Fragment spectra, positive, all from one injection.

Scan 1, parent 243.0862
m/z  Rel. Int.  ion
102.0913  199
123.0441  180  C7H7O2+
137.0596  175  C8H9O2+
140.0467  521  C7H8O3+•
145.0168  262
155.0703  1000  C8H11O3+ (C3H4O3 lost)
163.0276  158
165.0550  260  C9H9O3+ (C2H6O3 lost)
181.0497  692  C9H9O4+ (C2H6O2 lost)
193.0499  256  C10H9O4+ (CH6O2 lost)
193.1383  340
197.0487  426
203.0588  175
207.0648  244  C11H11O4+ (2 H2O lost)
215.0593  916
225.0760  199  C11H13O5+ (H2O lost)
233.0696  237
243.0855  194  C11H15O6+ (precursor)
Result: Ion C11H15O6+, likely [M+H]+ of C11H14O6; structure open. Likely class: Organooxygen compounds. RT 1.2 min.
Structure candidates for C11H14O6 [M+H]+, most likely first: 2,3-dihydroxy-1-(4-hydroxy-3,5-dimethoxyphenyl)propan-1-one, COc1cc(C(=O)C(O)CO)cc(OC)c1O (0.48); methyl 2-hydroxy-2-(4-hydroxy-3,5-dimethoxyphenyl)acetate, COC(=O)C(O)c1cc(OC)c(O)c(OC)c1 (0.04); none of these (0.48)

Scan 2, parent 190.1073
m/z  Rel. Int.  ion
81.0701  108  C6H9+
84.9598  74
99.0442  164  C5H7O2+ (C3H9NO2 lost)
105.0699  101
109.0650  179  C7H9O+ (CH7NO3 lost)
111.0442  75  C6H7O2+ (C2H9NO2 lost)
116.9662  74
127.0755  161  C7H11O2+ (CH5NO2 lost)
137.0597  901  C8H9O2+ (2 H2O + NH3 lost)
138.0629  71
139.9820  214
145.1012  62
147.1168  346
155.0704  332  C8H11O3+ (H2O + NH3 lost)
167.9771  380
171.1168  135
173.0810  1000  C8H13O4+ (NH3 lost)
174.0842  101
Result: Ion C8H16NO4+, likely [M+NH4]+ of C8H12O4; structure open. RT 1.3 min.

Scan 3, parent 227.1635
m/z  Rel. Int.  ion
71.0495  394  C4H7O+
90.9767  316
109.0648  232  C7H9O+
109.1012  594  C8H13+
121.1011  254  C9H13+
123.0805  1000  C8H11O+
136.0757  979
137.0791  400
138.0818  794
149.0598  242
151.0754  259
151.1119  467  C10H15O+ (C3H8O2 lost)
163.9408  278
165.0912  415  C10H13O2+ (C3H10O lost)
167.0589  340
180.0917  340
184.0858  281
209.1537  508  C13H21O2+ (H2O lost)
Result: Ion C13H23O3+, likely [M+H]+ of C13H22O3; structure open. RT 1.3 min.

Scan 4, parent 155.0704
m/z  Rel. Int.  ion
67.0546  1000  C5H7+ (C3H4O3 lost)
72.9374  299
81.0701  779  C6H9+ (C2H2O3 lost)
83.0494  155  C5H7O+ (C3H4O2 lost)
93.0700  129  C7H9+ (CH2O3 lost)
95.0492  963  C6H7O+ (C2H4O2 lost)
95.0855  258
97.0649  460  C6H9O+ (C2H2O2 lost)
99.0441  277  C5H7O2+ (C3H4O lost)
109.0649  573  C7H9O+ (CH2O2 lost)
109.1012  138
111.0441  725  C6H7O2+ (C2H4O lost)
113.9638  681
127.0754  221  C7H11O2+ (CO lost)
128.0343  153
131.9743  261
137.0598  310  C8H9O2+ (H2O lost)
155.0704  354  C8H11O3+ (precursor)
Result: Composition C8H11O3+; not identified further. RT 1.4 min.

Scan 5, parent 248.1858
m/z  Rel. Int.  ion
81.0701  137  C6H9+
85.0649  611  C5H9O+
95.0855  139  C7H11+
107.0855  303  C8H11+
109.0649  231  C7H9O+
121.1011  207  C9H13+
124.0871  557
125.0965  353  C8H13O+
139.0757  134
149.0961  207  C10H13O+ (C2H13NO3 lost)
153.0914  146  C9H13O2+ (C3H13NO2 lost)
161.0962  249
167.0708  222
167.1069  1000  C10H15O2+ (C2H11NO2 lost)
168.1101  162
185.1172  391  C10H17O3+ (C2H9NO lost)
195.1019  524
229.0374  155
Result: Ion C12H26NO4+, likely [M+NH4]+ of C12H22O4; structure open. RT 1.4 min.

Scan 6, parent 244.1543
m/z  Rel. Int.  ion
81.0701  146  C6H9+
83.0495  183  C5H7O+
85.0286  1000  C4H5O2+
95.0492  277  C6H7O+
102.0914  564
109.0649  187  C7H9O+
123.1166  144  C9H15+
140.0470  373  C7H8O3+•
149.0964  128  C10H13O+ (C2H9NO3 lost)
155.0702  776  C8H11O3+ (C4H11NO lost)
165.0546  129
181.0495  417
185.0809  267  C9H13O4+ (C3H9N lost)
193.0496  152
207.0656  173
215.0592  152
225.0759  125
244.1542  260  C12H22NO4+ (precursor)
Result: Composition C12H22NO4+; not identified further. RT 1.4 min.

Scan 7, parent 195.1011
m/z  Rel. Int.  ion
58.0656  135
73.0288  138  C3H5O2+
89.0598  1000
93.0699  159  C7H9+
105.0697  130  C8H9+ (C3H6O3 lost)
107.0856  350  C8H11+ (C3H4O3 lost)
113.9636  159
121.1013  121  C9H13+ (C2H2O3 lost)
131.0854  213  C10H11+ (CH2O2 + H2O lost)
133.0859  242
135.0441  379  C8H7O2+ (C3H8O lost)
135.0802  200  C9H11O+ (C2H4O2 lost)
137.0601  103  C8H9O2+ (C3H6O lost)
149.0961  384  C10H13O+ (CH2O2 lost)
149.9615  104
172.9775  135
177.0911  345  C11H13O2+ (H2O lost)
195.1017  941  C11H15O3+ (precursor)
Result: Composition C11H15O3+; not identified further. RT 1.4 min.

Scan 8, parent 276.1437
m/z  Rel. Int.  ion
73.0289  68  C3H5O2+
74.0967  279  C4H12N+
84.0809  978  C5H10N+
84.9597  66
95.0492  69  C6H7O+
99.0440  72  C5H7O2+
101.0595  103  C5H9O2+
102.0914  259  C5H12NO+
130.0864  813  C6H12NO2+
189.0203  60
223.0970  68  C12H15O4+ (2 H2O + NH3 lost)
230.1390  1000  C11H20NO4+ (CH2O2 lost)
231.1414  63
235.1698  346
241.1066  82  C12H17O5+ (H2O + NH3 lost)
258.1703  88
259.1165  65  C12H19O6+ (NH3 lost)
276.1451  78  C12H22NO6+ (precursor)
Result: Ion C12H22NO6+, likely [M+H]+ of C12H21NO6; structure open. Likely class: Carboxylic acids and derivatives. RT 1.5 min.

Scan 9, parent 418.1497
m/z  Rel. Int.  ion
116.0706  103  C5H10NO2+
123.0440  120  C7H7O2+
139.0390  81  C7H7O3+
147.0442  50  C9H7O2+
151.0391  323  C8H7O3+
165.0545  61  C9H9O3+
181.0496  69  C9H9O4+
193.0493  52  C10H9O4+
285.0752  31
303.0856  1000  C16H15O6+
304.0890  193
Result: Ion C21H24NO8+, likely [M+H]+ of C21H23NO8; structure open. Likely class: Flavonoids. RT 1.5 min.
Structure candidates for C21H23NO8 [M+H]+, most likely first: O=C(O)C1CCCN1Cc1c(O)cc(O)c2c1OC(c1ccc(O)c(O)c1)C(O)C2 (in silico) (0.17); none of these (0.83)

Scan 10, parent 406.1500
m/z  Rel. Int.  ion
58.0656  258  C3H8N+
87.0440  78  C4H7O2+
104.0705  414  C4H10NO2+
123.0443  144  C7H7O2+
139.0391  53  C7H7O3+
147.0441  90  C9H7O2+
151.0390  546  C8H7O3+
153.0555  32
163.0393  37
165.0550  43  C9H9O3+
181.0496  106  C9H9O4+
193.0491  32
207.1491  278
223.0944  34
285.0771  35
303.0856  1000  C16H15O6+
304.0896  202
Result: Ion C20H24NO8+, likely [M+H]+ of C20H23NO8; structure open. RT 1.5 min.
Structure candidates for C20H23NO8 [M+H]+, most likely first: O=C(O)CCCNCc1c(O)cc(O)c2c1OC(c1ccc(O)c(O)c1)C(O)C2 (in silico) (0.20); none of these (0.80)

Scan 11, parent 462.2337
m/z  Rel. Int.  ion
119.0856  41  C9H11+
135.0804  115  C9H11O+
159.1166  50  C12H15+
161.0959  77  C11H13O+
165.0907  55  C10H13O2+
175.0756  115  C11H11O2+
175.1120  71  C12H15O+
187.1118  82  C13H15O+
199.1117  62  C14H15O+
201.1269  77  C14H17O+
203.1063  132  C13H15O2+
211.1118  60  C15H15O+
217.1221  69  C14H17O2+
229.1227  74  C15H17O2+
247.1327  331  C15H19O3+
248.1355  55
265.1431  1000  C15H21O4+
266.1463  190
Result: Ion C21H36NO10+, likely [M+NH4]+ of C21H32O10; structure open. Likely class: Prenol lipids. RT 1.5 min.
Structure candidates for C21H32O10 [M+NH4]+, most likely first: dihydrophaseic acid 4-O-glucoside, CC(C=CC1(O)C2(C)COC1(C)CC(OC1OC(CO)C(O)C(O)C1O)C2)=CC(=O)O (0.28); CC1C2(OC3OC(CO)C(O)C(O)C3O)CC34CC(=O)OC3(CC(O)C4C)C1(C)CO2 (0.05); none of these (0.67)

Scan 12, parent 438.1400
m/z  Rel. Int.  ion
123.0440  590  C7H7O2+
139.0388  306  C7H7O3+
151.0391  123  C8H7O3+
159.0444  63  C10H7O2+
163.0390  106  C9H7O3+
177.0542  32
223.0938  80
237.1098  103
239.0891  32
239.1250  121
289.0703  1000  C15H13O6+
290.0740  168
Result: Ion C20H24NO10+, likely [M+NH4]+ of C20H20O10; structure open. RT 1.5 min.

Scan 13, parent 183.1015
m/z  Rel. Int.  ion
71.0494  130  C4H7O+
81.0700  125  C6H9+
93.0699  382  C7H9+ (C3H6O3 lost)
95.0855  327  C7H11+ (C3H4O3 lost)
97.0648  424  C6H9O+ (C4H6O2 lost)
99.0440  712  C5H7O2+ (C5H8O lost)
109.1012  138  C8H13+ (C2H2O3 lost)
113.9637  169
119.0855  168  C9H11+ (CH2O2 + H2O lost)
123.0804  550  C8H11O+ (C2H4O2 lost)
125.0597  1000  C7H9O2+ (C3H6O lost)
127.0753  148  C7H11O2+ (C3H4O lost)
137.0960  558  C9H13O+ (CH2O2 lost)
147.0804  219  C10H11O+ (2 H2O lost)
155.1066  264  C9H15O2+ (CO lost)
165.0910  806  C10H13O2+ (H2O lost)
166.0946  97
183.1015  541  C10H15O3+ (precursor)
Result: Composition C10H15O3+; not identified further. RT 1.5 min.

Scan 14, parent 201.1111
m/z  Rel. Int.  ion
71.0494  98  C4H7O+
81.0700  91  C6H9+
93.0699  90  C7H9+
95.0856  143  C7H11+
99.0441  1000  C5H7O2+
119.0855  89  C9H11+ (CH6O4 lost)
123.0804  209  C8H11O+ (C2H6O3 lost)
125.0597  167  C7H9O2+ (C3H8O2 lost)
127.0753  217  C7H11O2+ (C3H6O2 lost)
128.9507  93
137.0961  240  C9H13O+ (CH2O2 + H2O lost)
141.0910  158  C8H13O2+ (C2H4O2 lost)
147.0804  90  C10H11O+ (3 H2O lost)
155.1067  329  C9H15O2+ (CH2O2 lost)
165.0911  361  C10H13O2+ (2 H2O lost)
183.1016  666  C10H15O3+ (H2O lost)
184.1050  84
201.1098  195
Result: Composition C10H17O4+; not identified further. RT 1.5 min.

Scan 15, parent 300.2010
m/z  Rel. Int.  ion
89.0597  1000  C4H9O2+ from *CCOCCO
90.0630  47
133.0858  542  C6H13O3+ from *CCOCCOCCO
134.0892  41
177.1121  159
195.1225  35
283.1746  410  C12H27O7+ (NH3 lost)
284.1780  63
Result: Hexaethylene glycol, OCCOCCOCCOCCOCCOCCO; C12H26O7, [M+NH4]+. No standard was run. Likely class: Organooxygen compounds. RT 1.6 min.
Structure candidates for C12H26O7 [M+NH4]+, most likely first: Hexaethylene glycol, OCCOCCOCCOCCOCCOCCO (0.94); none of these (0.06)

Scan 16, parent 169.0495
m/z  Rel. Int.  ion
81.0336  57  C5H5O+ (C3H4O3 lost)
84.9598  30
109.0284  394  C6H5O2+ (C2H4O2 lost)
109.0648  259
111.0076  33
111.0440  156  C6H7O2+ (C2H2O2 lost)
123.0804  101
126.0311  198  C6H6O3+•
141.0545  1000  C7H9O3+ (CO lost)
142.0579  88
151.0753  92
154.0261  55
169.0495  626  C8H9O4+ (precursor)
Result: Ion C8H9O4+, likely [M+H]+ of C8H8O4; structure open. RT 1.6 min.
Structure candidates for C8H8O4 [M+H]+, most likely first: 2,6-Dimethoxyquinone, COC1=CC(=O)C=C(OC)C1=O (0.18); 2,5-Dimethoxy-1,4-benzoquinone, COC1=CC(=O)C(OC)=CC1=O (0.14); 4,5-dimethoxycyclohexa-3,5-diene-1,2-dione, COC1=CC(=O)C(=O)C=C1OC (0.05); 3,5-dimethoxycyclohexa-3,5-diene-1,2-dione, COC1=CC(=O)C(=O)C(OC)=C1 (0.04); none of these (0.59)

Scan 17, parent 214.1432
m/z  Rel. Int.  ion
71.0496  429  C4H7O+
93.0700  513  C7H9+
95.0492  789  C6H7O+
95.0855  673  C7H11+
107.0856  668  C8H11+
109.0648  600  C7H9O+
135.0805  648  C9H11O+ (C2H9NO2 lost)
139.0389  671
151.0389  868
151.0751  430  C9H11O2+ (C2H9NO lost)
153.0910  1000  C9H13O2+ (C2H7NO lost)
167.1068  461  C10H15O2+ (CH5NO lost)
168.1013  591  C9H14NO2+ (C2H6O lost)
174.0254  498
179.1067  408  C11H15O2+ (H2O + NH3 lost)
183.0311  922
195.1015  575
197.0125  589
Result: Composition C11H20NO3+; not identified further. RT 1.6 min.

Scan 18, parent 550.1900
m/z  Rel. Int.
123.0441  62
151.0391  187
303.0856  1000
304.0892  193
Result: No confident match or formula. RT 1.6 min.

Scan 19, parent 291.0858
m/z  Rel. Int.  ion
123.0440  507  C7H7O2+
124.0474  49
139.0390  1000  C7H7O3+
140.0422  73
147.0441  177  C9H7O2+
161.0598  44  C10H9O2+
165.0547  167  C9H9O3+
179.0701  31  C10H11O3+
207.0652  72  C11H11O4+ (C4H4O2 lost)
291.0850  59  C15H15O6+ (precursor)
Result: [M+H]+, C15H14O6, c12cc(O)cc(O)c1CC(O)C(c1ccc(O)c(O)c1)O2, epicatechin [level 2] The isomer 3`,4,4`,5,7-Pentahydroxyflavan (Oc1cc(O)c2c(c1)OC(c1ccc(O)c(O)c1)CC2O) fits about as well. RT 1.6 min.

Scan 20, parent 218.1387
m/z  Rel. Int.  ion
87.0441  61  C4H7O2+
93.0700  34
95.0856  37
97.0649  44  C6H9O+
99.0441  263  C5H7O2+
119.0857  35
123.0804  83  C8H11O+ (C2H9NO3 lost)
125.0596  37
127.0754  68  C7H11O2+ (C3H9NO2 lost)
135.0804  32
137.0960  75  C9H13O+ (CH7NO3 lost)
141.0910  47  C8H13O2+ (C2H7NO2 lost)
147.0803  32
153.0909  40  C9H13O2+ (CH7NO2 lost)
155.1066  129  C9H15O2+ (CH5NO2 lost)
165.0911  264  C10H13O2+ (2 H2O + NH3 lost)
183.1016  1000  C10H15O3+ (H2O + NH3 lost)
184.1049  126
Result: Ion C10H20NO4+, likely [M+NH4]+ of C10H16O4; structure open. RT 1.7 min.
Structure candidates for C10H16O4 [M+NH4]+, most likely first: 6,9-dioxo-decanoic acid, CC(=O)CCC(=O)CCCCC(=O)O (0.17); none of these (0.83)

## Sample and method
Species: Homo sapiens
Instrument: Q Exactive
Sample: extract: ethanol-water (9:1); time: day 3; material: oral cavity swab; method: C18 reverse phase, positive ESI, Q Exactive
